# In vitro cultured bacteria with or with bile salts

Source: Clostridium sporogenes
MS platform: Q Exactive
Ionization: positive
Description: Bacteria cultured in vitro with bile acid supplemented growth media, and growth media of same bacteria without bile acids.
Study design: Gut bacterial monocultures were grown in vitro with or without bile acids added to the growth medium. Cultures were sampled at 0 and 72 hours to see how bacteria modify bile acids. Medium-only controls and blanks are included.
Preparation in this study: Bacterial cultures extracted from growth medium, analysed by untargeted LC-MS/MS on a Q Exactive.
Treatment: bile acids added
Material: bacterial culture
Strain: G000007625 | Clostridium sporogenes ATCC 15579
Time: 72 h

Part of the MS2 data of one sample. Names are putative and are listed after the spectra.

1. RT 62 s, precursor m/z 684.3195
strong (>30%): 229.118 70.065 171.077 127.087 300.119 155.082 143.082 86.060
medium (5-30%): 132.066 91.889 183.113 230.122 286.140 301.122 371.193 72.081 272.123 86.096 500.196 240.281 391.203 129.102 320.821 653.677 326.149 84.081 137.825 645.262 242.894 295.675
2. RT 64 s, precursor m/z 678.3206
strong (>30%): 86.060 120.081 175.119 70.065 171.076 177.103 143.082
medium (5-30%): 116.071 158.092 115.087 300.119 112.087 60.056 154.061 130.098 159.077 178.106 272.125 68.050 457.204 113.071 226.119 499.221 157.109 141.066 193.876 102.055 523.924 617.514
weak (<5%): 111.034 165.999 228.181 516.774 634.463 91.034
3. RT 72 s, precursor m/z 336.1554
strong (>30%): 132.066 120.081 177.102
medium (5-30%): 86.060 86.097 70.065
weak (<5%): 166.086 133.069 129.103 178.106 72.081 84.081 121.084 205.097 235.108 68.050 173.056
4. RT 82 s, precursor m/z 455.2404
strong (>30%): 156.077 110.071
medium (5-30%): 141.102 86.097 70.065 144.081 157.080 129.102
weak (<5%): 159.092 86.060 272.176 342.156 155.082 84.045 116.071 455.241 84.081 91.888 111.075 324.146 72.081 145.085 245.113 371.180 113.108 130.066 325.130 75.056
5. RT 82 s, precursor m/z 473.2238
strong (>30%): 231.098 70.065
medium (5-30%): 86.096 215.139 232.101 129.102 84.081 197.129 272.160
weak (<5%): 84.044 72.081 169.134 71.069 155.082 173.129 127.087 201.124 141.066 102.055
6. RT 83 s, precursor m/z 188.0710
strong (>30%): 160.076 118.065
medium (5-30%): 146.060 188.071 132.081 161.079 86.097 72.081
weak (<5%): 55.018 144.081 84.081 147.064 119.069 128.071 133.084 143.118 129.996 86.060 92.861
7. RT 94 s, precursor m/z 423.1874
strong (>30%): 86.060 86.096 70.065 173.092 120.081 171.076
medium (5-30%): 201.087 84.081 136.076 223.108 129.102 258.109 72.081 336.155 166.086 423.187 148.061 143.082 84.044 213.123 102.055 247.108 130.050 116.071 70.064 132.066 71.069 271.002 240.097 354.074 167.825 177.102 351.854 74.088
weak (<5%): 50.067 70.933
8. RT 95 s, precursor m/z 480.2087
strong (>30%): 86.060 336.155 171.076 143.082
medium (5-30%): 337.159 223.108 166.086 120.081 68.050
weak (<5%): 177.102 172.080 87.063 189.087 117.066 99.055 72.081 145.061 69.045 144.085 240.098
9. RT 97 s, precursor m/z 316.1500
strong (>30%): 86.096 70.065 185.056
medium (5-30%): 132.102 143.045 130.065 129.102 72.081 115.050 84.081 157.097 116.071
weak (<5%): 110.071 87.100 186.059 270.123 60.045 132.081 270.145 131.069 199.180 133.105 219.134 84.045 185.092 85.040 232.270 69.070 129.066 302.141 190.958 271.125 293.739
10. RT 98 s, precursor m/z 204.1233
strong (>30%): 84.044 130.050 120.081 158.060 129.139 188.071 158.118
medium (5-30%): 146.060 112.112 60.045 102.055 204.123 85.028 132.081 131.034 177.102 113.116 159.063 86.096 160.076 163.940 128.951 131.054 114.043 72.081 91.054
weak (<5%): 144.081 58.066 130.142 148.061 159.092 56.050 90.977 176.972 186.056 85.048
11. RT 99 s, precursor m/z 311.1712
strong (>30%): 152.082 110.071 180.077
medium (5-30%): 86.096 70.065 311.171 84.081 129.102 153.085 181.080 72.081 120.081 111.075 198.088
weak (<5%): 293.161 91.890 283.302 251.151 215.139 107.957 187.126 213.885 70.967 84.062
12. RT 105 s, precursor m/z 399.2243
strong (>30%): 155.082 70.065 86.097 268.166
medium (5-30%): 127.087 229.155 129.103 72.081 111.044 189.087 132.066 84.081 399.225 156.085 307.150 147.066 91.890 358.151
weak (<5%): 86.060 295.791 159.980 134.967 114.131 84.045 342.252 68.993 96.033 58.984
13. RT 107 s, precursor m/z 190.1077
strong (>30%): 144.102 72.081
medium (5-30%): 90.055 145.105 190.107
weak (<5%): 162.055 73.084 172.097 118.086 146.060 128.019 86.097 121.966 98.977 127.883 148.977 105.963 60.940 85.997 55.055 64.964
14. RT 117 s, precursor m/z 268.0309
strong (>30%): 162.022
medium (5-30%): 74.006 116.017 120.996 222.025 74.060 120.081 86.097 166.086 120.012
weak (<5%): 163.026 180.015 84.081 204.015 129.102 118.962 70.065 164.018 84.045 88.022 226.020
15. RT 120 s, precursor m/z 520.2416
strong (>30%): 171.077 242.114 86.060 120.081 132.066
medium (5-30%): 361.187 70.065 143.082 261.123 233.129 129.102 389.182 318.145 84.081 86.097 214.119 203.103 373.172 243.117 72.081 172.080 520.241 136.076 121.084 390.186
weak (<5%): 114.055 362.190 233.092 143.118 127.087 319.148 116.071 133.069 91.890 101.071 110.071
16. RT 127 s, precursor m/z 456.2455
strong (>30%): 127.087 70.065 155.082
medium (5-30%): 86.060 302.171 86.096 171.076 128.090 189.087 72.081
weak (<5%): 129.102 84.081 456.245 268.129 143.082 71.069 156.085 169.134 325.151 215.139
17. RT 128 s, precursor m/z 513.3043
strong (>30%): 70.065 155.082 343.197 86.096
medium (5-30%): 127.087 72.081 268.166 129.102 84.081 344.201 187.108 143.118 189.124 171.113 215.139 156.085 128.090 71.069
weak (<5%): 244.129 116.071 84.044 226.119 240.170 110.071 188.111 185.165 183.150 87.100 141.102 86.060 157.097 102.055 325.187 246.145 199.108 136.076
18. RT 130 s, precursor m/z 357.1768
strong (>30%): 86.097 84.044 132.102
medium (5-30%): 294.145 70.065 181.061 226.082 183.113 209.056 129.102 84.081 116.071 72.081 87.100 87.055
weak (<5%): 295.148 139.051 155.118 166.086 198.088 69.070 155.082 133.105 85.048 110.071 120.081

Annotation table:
1 (684.3195): Likely formula C29H45N7O12 ([M+H]+, ion C29H46N7O12+). Likely class: Polypeptides.
2 (678.3206): Fragment formulas: 177.103 C10H13N2O+, 175.119 C6H15N4O2+, 171.076 C7H11N2O3+, 120.081 C8H10N+, 86.060 C4H8NO+, 70.065 C4H8N+. Likely formula C29H43N9O10 ([M+H]+, ion C29H44N9O10+). Likely class: Carboxylic acids and derivatives.
Structure candidates for C29H43N9O10 [M+H]+, most likely first: 0.22 NCC(=O)NC(Cc1ccccc1)C(=O)N1CC(O)CC1C(=O)NCC(=O)NC(CCC(=O)O)C(=O)NC(CCCN=C(N)N)C(=O)O; 0.78 not listed
3 (336.1554): Fragment formulas: 177.102 C10H13N2O+, 132.066 C5H10NO3+, 120.081 C8H10N+, 86.097 C5H12N+, 86.060 C4H8NO+, 70.065 C4H8N+. Likely formula C16H21N3O5 ([M+H]+, ion C16H22N3O5+). Likely class: Carboxylic acids and derivatives.
Structure candidates for C16H21N3O5 [M+H]+, most likely first: 0.13 NCC(=O)NC(Cc1ccccc1)C(=O)N1CC(O)CC1C(=O)O (in silico); 0.08 NC(Cc1ccccc1)C(=O)NCC(=O)N1CC(O)CC1C(=O)O (in silico); 0.79 not listed
4 (455.2404): Likely formula C23H30N6O4 ([M+H]+, ion C23H31N6O4+). Likely class: Polypeptides.
Structure candidates for C23H30N6O4 [M+H]+, most likely first: 0.49 CCC(C)C(N)C(=O)NC(Cc1c[nH]c2ccccc12)C(=O)NC(Cc1cnc[nH]1)C(=O)O; 0.10 CC(C)CC(N)C(=O)NC(Cc1c[nH]c2ccccc12)C(=O)NC(Cc1cnc[nH]1)C(=O)O; 0.41 not listed
5 (473.2238): Fragment formulas: 231.098 C9H15N2O5+, 70.065 C4H8N+. Likely formula C20H32N4O9 ([M+H]+, ion C20H33N4O9+). Likely class: Polypeptides.
Structure candidates for C20H32N4O9 [M+H]+, most likely first: 0.06 CCC(C)C(NC(=O)C(N)CCC(=O)O)C(=O)N1CCCC1C(=O)NC(CC(=O)O)C(=O)O (in silico); 0.04 CC(C)CC(NC(=O)C(N)CCC(=O)O)C(=O)N1CCCC1C(=O)NC(CC(=O)O)C(=O)O (in silico); 0.04 CCC(C)C(N)C(=O)NC(CCC(=O)O)C(=O)N1CCCC1C(=O)NC(CC(=O)O)C(=O)O (in silico); 0.86 not listed
6 (188.0710): Ion formula C11H10NO2+; adduct and structure open.
7 (423.1874): Likely formula C19H26N4O7 ([M+H]+, ion C19H27N4O7+). Likely class: Carboxylic acids and derivatives.
Structure candidates for C19H26N4O7 [M+H]+, most likely first: 0.15 NC(CO)C(=O)N1CC(O)CC1C(=O)NCC(=O)NC(Cc1ccccc1)C(=O)O (in silico); 0.85 not listed
8 (480.2087): Peaks explained: 336.155 C16H22N3O5+, 86.060 C4H8NO+. Likely formula C21H29N5O8 ([M+H]+, ion C21H30N5O8+). Likely class: Carboxylic acids and derivatives.
Structure candidates for C21H29N5O8 [M+H]+, most likely first: 0.18 NCC(=O)NC(CO)C(=O)N1CC(O)CC1C(=O)NCC(=O)NC(Cc1ccccc1)C(=O)O (in silico); 0.82 not listed
9 (316.1500): Peaks explained: 185.056 C7H9N2O4+, 143.045 C5H7N2O3+, 132.102 C6H14NO2+, 130.065 C9H8N+, 86.096 C5H12N+, 70.065 C4H8N+. Likely formula C13H21N3O6 ([M+H]+, ion C13H22N3O6+). Likely class: Carboxylic acids and derivatives.
10 (204.1233): Ion formula C9H18NO4+; adduct and structure open. Likely class: Carboxylic acids and derivatives.
11 (311.1712): Likely formula C14H22N4O4 ([M+H]+, ion C14H23N4O4+). Likely class: Carboxylic acids and derivatives.
Structure candidates for C14H22N4O4 [M+H]+, most likely first: 0.06 CC(=O)NC(Cc1cnc[nH]1)C(=O)NC(CC(C)C)C(=O)O (in silico); 0.05 CCC(C)C(NC(=O)C(Cc1cnc[nH]1)NC(C)=O)C(=O)O (in silico); 0.89 not listed
12 (399.2243): Fragment formulas: 155.082 C7H11N2O2+, 86.097 C5H12N+, 70.065 C4H8N+. Likely formula C18H30N4O6 ([M+H]+, ion C18H31N4O6+). Likely class: Polypeptides.
13 (190.1077): Ion formula C8H16NO4+; adduct and structure open. Likely class: Carboxylic acids and derivatives.
14 (268.0309): Likely formula C8H13NO5S2 ([M+H]+, ion C8H14NO5S2+). Likely class: Carboxylic acids and derivatives.
15 (520.2416): Likely formula C24H33N5O8 ([M+H]+, ion C24H34N5O8+). Likely class: Carboxylic acids and derivatives.
Structure candidates for C24H33N5O8 [M+H]+, most likely first: 0.16 CC(NC(=O)CNC(=O)C1CC(O)CN1C(=O)C(N)Cc1ccccc1)C(=O)N1CC(O)CC1C(=O)O (in silico); 0.84 not listed
16 (456.2455): Likely formula C20H33N5O7 ([M+H]+, ion C20H34N5O7+). Likely class: Polypeptides.
Structure candidates for C20H33N5O7 [M+H]+, most likely first: 0.09 CC(C)CC(NC(=O)CNC(=O)C1CC(O)CN1C(=O)C1CCCN1C(=O)CN)C(=O)O (in silico); 0.04 CCC(C)C(NC(=O)CNC(=O)C1CC(O)CN1C(=O)C1CCCN1C(=O)CN)C(=O)O (in silico); 0.87 not listed
17 (513.3043): Likely formula C23H40N6O7 ([M+H]+, ion C23H41N6O7+). Likely class: Polypeptides.
18 (357.1768): Likely formula C15H24N4O6 ([M+H]+, ion C15H25N4O6+).
